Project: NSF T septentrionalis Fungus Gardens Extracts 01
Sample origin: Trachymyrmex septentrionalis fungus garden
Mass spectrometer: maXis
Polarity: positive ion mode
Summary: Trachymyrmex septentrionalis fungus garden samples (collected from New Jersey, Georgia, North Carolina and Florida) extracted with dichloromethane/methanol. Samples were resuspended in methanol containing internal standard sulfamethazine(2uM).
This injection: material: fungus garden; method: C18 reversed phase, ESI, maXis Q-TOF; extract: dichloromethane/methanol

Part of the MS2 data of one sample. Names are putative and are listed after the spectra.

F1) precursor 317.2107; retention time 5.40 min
BIG PEAKS (over 25%):
219.1742 [C15H23O+],255.2134
MID-SIZE PEAKS (5 to 25%):
197.1335,203.1411,215.1432 [C15H19O+],220.1776,225.0898,243.1360,243.2166,245.2247
F2) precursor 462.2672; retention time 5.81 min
BIG PEAKS (over 25%):
173.0797 [C8H13O4+],217.1071 [C10H17O5+],255.1600 [C14H23O4+],345.1548 [C16H25O8+],445.2435 [C22H37O9+],446.2385 [C21H36NO9+]
MID-SIZE PEAKS (5 to 25%):
174.0821,211.1292,256.1625,273.1689 [C14H25O5+]
F3) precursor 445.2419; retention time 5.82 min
BIG PEAKS (over 25%):
173.0808 [C8H13O4+],217.1061 [C10H17O5+],255.1585 [C14H23O4+]
MID-SIZE PEAKS (5 to 25%):
174.0855,199.1001,218.1077,273.1706 [C14H25O5+],345.1546 [C16H25O8+],445.2371
SMALL PEAKS (up to 5%):
401.2185
F4) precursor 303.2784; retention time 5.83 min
BIG PEAKS (over 25%):
221.2002 [C14H25N2+],303.2787 [C20H35N2+ (precursor)]
MID-SIZE PEAKS (5 to 25%):
222.2062
SMALL PEAKS (up to 5%):
184.1275,193.1281,201.1588,223.2073,240.1906,255.2095,256.2149
F5) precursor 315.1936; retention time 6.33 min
BIG PEAKS (over 25%):
187.1112 [C13H15O+]
MID-SIZE PEAKS (5 to 25%):
171.0799 [C12H11O+],188.1144,199.1112 [C14H15O+],209.1311,213.1264 [C15H17O+],227.1414,315.1945 [C20H27O3+ (precursor)]
SMALL PEAKS (up to 5%):
200.1162,269.1888 [C19H25O+]
F6) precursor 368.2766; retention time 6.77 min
BIG PEAKS (over 25%):
255.2094 [C19H27+],301.2144
MID-SIZE PEAKS (5 to 25%):
199.1481 [C15H19+],209.1163 [C12H17O3+],213.1657,217.1225,245.1547,256.2126,257.2191,273.2191
F7) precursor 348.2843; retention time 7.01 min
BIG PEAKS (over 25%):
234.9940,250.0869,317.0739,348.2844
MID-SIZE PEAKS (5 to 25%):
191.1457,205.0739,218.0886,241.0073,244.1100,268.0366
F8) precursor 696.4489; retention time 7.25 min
BIG PEAKS (over 25%):
231.1671,256.1280 [C11H18N3O4+],292.2254,310.2353 [C16H30N4O2+•],351.2603 [C15H35N4O5+],361.2478 [C21H33N2O3+],379.2549 [C16H35N4O6+],430.2699 [C24H36N3O4+],448.2762 [C19H38N5O7+],466.2871 [C19H40N5O8+]
F9) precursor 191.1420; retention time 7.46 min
BIG PEAKS (over 25%):
175.1118 [C12H15O+],191.1418 [C13H19O+ (precursor)]
SMALL PEAKS (up to 5%):
176.1162,177.1204,189.1080
F10) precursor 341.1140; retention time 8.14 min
BIG PEAKS (over 25%):
259.0356 [C13H11N2S2+]
MID-SIZE PEAKS (5 to 25%):
226.0560 [C13H10N2S+•],260.0385,261.0332
SMALL PEAKS (up to 5%):
175.1347,206.1002,225.0504,227.0645,258.1847,341.1101 [C19H21N2S2+ (precursor)]
F11) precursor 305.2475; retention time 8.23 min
BIG PEAKS (over 25%):
203.1794 [C15H23+],259.2428 [C19H31+]
MID-SIZE PEAKS (5 to 25%):
177.1639 [C13H21+],189.1634 [C14H21+],260.2457,269.2271 [C20H29+],287.2376 [C20H31O+]
SMALL PEAKS (up to 5%):
175.1487 [C13H19+],190.1654,217.1943 [C16H25+]
F12) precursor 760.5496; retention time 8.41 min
BIG PEAKS (over 25%):
184.0748 [C12H10NO+],619.5283 [C39H71O5+],620.5338
MID-SIZE PEAKS (5 to 25%):
265.2528 [C18H33O+],339.2916,355.2825 [C21H39O4+],621.5362
SMALL PEAKS (up to 5%):
185.0768,308.2939,381.2969
F13) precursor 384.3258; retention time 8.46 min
BIG PEAKS (over 25%):
384.3260 [C26H42NO+ (precursor)]
MID-SIZE PEAKS (5 to 25%):
182.1533 [C11H20NO+],215.1799 [C16H23+],257.2270 [C19H29+],260.0201,264.2319 [C17H30NO+],342.2784 [C23H36NO+],382.3119
SMALL PEAKS (up to 5%):
260.2012 [C17H26NO+],300.2276
F14) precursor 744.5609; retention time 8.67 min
BIG PEAKS (over 25%):
257.2248,272.2594 [C16H34NO2+],273.2608,274.2534 [C19H32N+],275.2372 [C19H31O+],292.2641 [C19H34NO+],310.2749 [C19H36NO2+],546.4859 [C35H64NO3+],605.5127 [C38H69O5+]
MID-SIZE PEAKS (5 to 25%):
564.4953
F15) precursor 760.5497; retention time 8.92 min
BIG PEAKS (over 25%):
184.0737 [C5H15NO4P+],619.5292 [C39H71O5+],620.5312
MID-SIZE PEAKS (5 to 25%):
265.2545,332.2921,339.2898 [C21H39O3+],355.2796,381.2966,621.5295,703.4369
F16) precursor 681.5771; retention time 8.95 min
BIG PEAKS (over 25%):
333.2910 [C21H37N2O+],351.3012 [C21H39N2O2+],352.2878 [C24H36N2+•],369.3102 [C21H41N2O3+],375.2857 [C19H39N2O5+],384.3184,679.4465,681.5801 [C40H77N2O6+ (precursor)]
MID-SIZE PEAKS (5 to 25%):
353.3015,387.3236
F17) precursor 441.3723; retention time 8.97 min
BIG PEAKS (over 25%):
441.3714 [C30H49O2+ (precursor)]
MID-SIZE PEAKS (5 to 25%):
287.2361 [C20H31O+]
SMALL PEAKS (up to 5%):
189.1641 [C14H21+],191.1796 [C14H23+],233.1900 [C16H25O+],235.1694 [C15H23O2+],288.2412,405.3484,423.3636 [C30H47O+],424.3625
F18) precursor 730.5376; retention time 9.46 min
BIG PEAKS (over 25%):
589.5182 [C38H69O4+],590.5192
MID-SIZE PEAKS (5 to 25%):
184.0728 [C5H15NO4P+],265.2521 [C18H33O+],364.3569 [C24H46NO+],575.5043 [C37H67O4+],576.5112 [C33H71NO4P+],591.5232
SMALL PEAKS (up to 5%):
294.2763,365.3613
F19) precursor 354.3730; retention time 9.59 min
BIG PEAKS (over 25%):
284.2946 [C18H38NO+],354.3725 [C23H48NO+ (precursor)]
MID-SIZE PEAKS (5 to 25%):
270.2794 [C17H36NO+],285.2984
SMALL PEAKS (up to 5%):
199.9664,228.2298,271.2841,312.3264,352.3007,352.3585
F20) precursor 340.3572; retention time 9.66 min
BIG PEAKS (over 25%):
340.3570 [C22H46NO+ (precursor)]
MID-SIZE PEAKS (5 to 25%):
256.2628 [C16H34NO+],284.2945 [C18H38NO+]
SMALL PEAKS (up to 5%):
228.2328 [C14H30NO+],257.2651,285.3029,338.3424
F21) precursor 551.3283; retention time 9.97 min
BIG PEAKS (over 25%):
327.0785 [C18H16O4P+],383.1400 [C22H24O4P+],439.2030 [C26H32O4P+]
MID-SIZE PEAKS (5 to 25%):
384.1464 [C22H25O4P+•],385.1510,440.2059,441.2073,549.4944
SMALL PEAKS (up to 5%):
470.3685,548.5045
F22) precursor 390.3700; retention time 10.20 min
BIG PEAKS (over 25%):
312.3253 [C20H42NO+],390.3727 [C24H49NNaO+ (precursor)]
MID-SIZE PEAKS (5 to 25%):
187.1146,220.1046,309.2992,313.3366,330.3136 [C21H41NNa+],359.3134,388.3923
SMALL PEAKS (up to 5%):
308.1855
F23) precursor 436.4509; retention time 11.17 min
BIG PEAKS (over 25%):
354.3740 [C23H48NO+],436.4529 [C29H58NO+ (precursor)]
MID-SIZE PEAKS (5 to 25%):
312.3288,355.3792
SMALL PEAKS (up to 5%):
256.2569,292.2621,298.3110 [C19H40NO+],354.7262,356.3850,434.2910
F24) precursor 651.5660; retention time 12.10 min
BIG PEAKS (over 25%):
333.2877,351.2987 [C21H39N2O2+],352.2849 [C21H38NO3+],369.3092 [C21H41N2O3+],397.3446,651.5691 [C39H75N2O5+ (precursor)]
MID-SIZE PEAKS (5 to 25%):
237.2209 [C16H29O+],370.3178,387.3166,398.3464

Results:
F1 (317.2107): Composition C20H29O3+; not identified further.
F2 (462.2672): Composition C22H40NO9+; not identified further. Class: Carboxylic acids and derivatives.
F3 (445.2419): Composition C22H37O9+; not identified further. This ion alone may not settle the call.
F4 (303.2784): Composition C20H35N2+; not identified further.
F5 (315.1936): Neutral formula C20H26O3 ([M+H]+); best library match 1,4a-dimethyl-9-oxo-7-propan-2-yl-3,4,10,10a-tetrahydro-2H-phenanthrene-1-carboxylic acid, SMILES CC(C)c1ccc2c(c1)C(=O)CC1C(C)(C(=O)O)CCCC21C. Compound class: Lipids and lipid-like molecules / Prenol lipids.
F6 (368.2766): Likely formula C21H34O4 ([M+NH4]+, ion C21H38NO4+).
F7 (348.2843): No annotation.
F8 (696.4489): Likely formula C35H61N5O9 ([M+H]+, ion C35H62N5O9+). Class: Peptidomimetics.
Structure candidates for C35H61N5O9 [M+H]+, most likely first: Stephensiolide J, CCCCCCCCC=CCCCC(=O)NC1C(=O)NC(CO)C(=O)NC(CO)C(=O)NC(C(C)C)C(=O)NC(C(C)CC)C(=O)OC1C (0.16) | not listed (0.84)
F9 (191.1420): Likely formula C13H18O ([M+H]+, ion C13H19O+).
Structure candidates for C13H18O [M+H]+, most likely first: 1-(4-pentylphenyl)ethanone, CCCCCc1ccc(C(C)=O)cc1 (0.31) | not listed (0.69)
F10 (341.1140): Likely formula C19H20N2S2 ([M+H]+, ion C19H21N2S2+). Class: Benzothiazoles.
F11 (305.2475): Composition C20H33O2+; not identified further.
F12 (760.5496): Composition C41H79NO9P+; not identified further.
F13 (384.3258): Likely formula C26H41NO ([M+H]+, ion C26H42NO+). Class: Prenol lipids.
Structure candidates for C26H41NO [M+H]+, most likely first: C=CC1(C)CC=C2C(CCC3C(C)(C(=O)NC4CCCCC4)CCCC23C)C1 (0.08) | C=CC1(C)CCC=C2C1CCC1C(C)(C(=O)NC3CCCCC3)CCCC21C (0.05) | not listed (0.87)
F14 (744.5609): Composition C41H78NO10+; not identified further. Class: Sphingolipids.
F15 (760.5497): Composition C41H79NO9P+; not identified further.
F16 (681.5771): Composition C40H77N2O6+; not identified further.
Structure candidates for C40H76N2O6 [M+H]+, most likely first: CCCCCCCCCCCCCC(CC(=O)NC(CCCN)C(=O)O)OC(=O)C(O)CCCCCCCCC1CC1CCCCCC (0.20) | CCCCCCCCCCCCCC(CC(=O)NC(CCCN)C(=O)O)OC(=O)CC(O)CCCCCCCC1CC1CCCCCC (0.05) | not listed (0.75)
F17 (441.3723): Composition C30H49O2+; not identified further. Class: Prenol lipids.
F18 (730.5376): Composition C40H77NO8P+; not identified further. Class: Glycerophospholipids.
F19 (354.3730): Likely formula C23H47NO ([M+H]+, ion C23H48NO+).
F20 (340.3572): Likely formula C22H45NO ([M+H]+, ion C22H46NO+).
F21 (551.3283): Likely formula C34H47O4P ([M+H]+, ion C34H48O4P+).
Structure candidates for C34H47O4P [M+H]+, most likely first: bis(2,4-ditert-butylphenyl) phenyl phosphate, CC(C)(C)c1ccc(OP(=O)(Oc2ccccc2)Oc2ccc(C(C)(C)C)cc2C(C)(C)C)c(C(C)(C)C)c1 (0.21) | CC(C)(C)c1ccc(OP(=O)(Oc2ccc(C(C)(C)C)cc2)Oc2ccc(C(C)(C)C)cc2C(C)(C)C)cc1 (in silico) (0.03) | not listed (0.76)
F22 (390.3700): Likely formula C24H49NO ([M+Na]+, ion C24H49NNaO+). Class: Fatty Acyls. This ion alone may not settle the call.
F23 (436.4509): Composition C29H58NO+; not identified further.
Structure candidates for C29H57NO [M+H]+, most likely first: N-cyclohexyl-N-methyldocosanamide, CCCCCCCCCCCCCCCCCCCCCC(=O)N(C)C1CCCCC1 (0.10) | CCCCCCCCCCCCCCCCCCCCCCC(=O)NC1CCCCC1 (in silico) (0.08) | not listed (0.82)
F24 (651.5660): Likely formula C39H74N2O5 ([M+H]+, ion C39H75N2O5+). Class: Carboxylic acids and derivatives.
Structure candidates for C39H74N2O5 [M+H]+, most likely first: CCCCCCCCC=CCCCCCCCC(=O)OC(CCCCCCCCCCCCC)CC(=O)NC(CCCN)C(=O)O (in silico) (0.08) | CCCCCCCCC=CCCCCCCCC(=O)OC(CCCCCCCC)CCCCCCC(=O)NC(CCCN)C(=O)O (0.07) | not listed (0.85)
